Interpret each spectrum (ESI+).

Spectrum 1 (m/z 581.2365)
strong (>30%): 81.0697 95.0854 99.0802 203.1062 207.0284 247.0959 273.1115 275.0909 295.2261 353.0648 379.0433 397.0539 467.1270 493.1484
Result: The ion is best explained as C32H37O10+. Retention 4.8 min.
Peak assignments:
- 81.0697 C6H9+
- 95.0854 C7H11+
- 99.0802 C6H11O+
- 203.1062 C13H15O2+
- 207.0284 C10H7O5+
- 247.0959 C14H15O4+
- 273.1115 C16H17O4+
- 275.0909 C15H15O5+
- 353.0648 C19H13O7+
- 379.0433 C20H11O8+
- 397.0539 C20H13O9+
- 493.1484 C27H25O9+ (loss of C5H12O)

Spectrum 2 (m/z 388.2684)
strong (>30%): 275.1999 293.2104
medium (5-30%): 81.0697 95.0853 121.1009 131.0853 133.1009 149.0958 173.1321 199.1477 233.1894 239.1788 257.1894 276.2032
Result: Likely formula C20H34O6 ([M+NH4]+, ion C20H38NO6+). Retention 4.8 min.
Peak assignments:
- 81.0697 C6H9+
- 95.0853 C7H11+
- 131.0853 C10H11+
- 133.1009 C10H13+
- 149.0958 C10H13O+
- 173.1321 C13H17+
- 199.1477 C15H19+
- 239.1788 C18H23+
- 257.1894 C18H25O+
- 275.1999 C18H27O2+
- 293.2104 C18H29O3+ (loss of C2H9NO3)

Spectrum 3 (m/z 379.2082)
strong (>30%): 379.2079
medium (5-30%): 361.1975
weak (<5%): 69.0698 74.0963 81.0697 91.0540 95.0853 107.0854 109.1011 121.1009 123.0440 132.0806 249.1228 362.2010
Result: The ion is C19H32NaO6+. This ion alone may not settle the call. Retention 4.9 min.
Peak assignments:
- 69.0698 C5H9+
- 81.0697 C6H9+
- 91.0540 C7H7+
- 95.0853 C7H11+
- 107.0854 C8H11+
- 109.1011 C8H13+
- 123.0440 C7H7O2+
- 361.1975 C19H30NaO5+ (loss of H2O)
- 379.2079 C19H32NaO6+ (precursor)

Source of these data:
Sample origin: Alternaria
Mass spectrometer: Q Exactive
This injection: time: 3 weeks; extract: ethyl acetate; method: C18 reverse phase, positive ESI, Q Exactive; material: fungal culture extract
Study: Chemical and Genetic Fungal Diversity
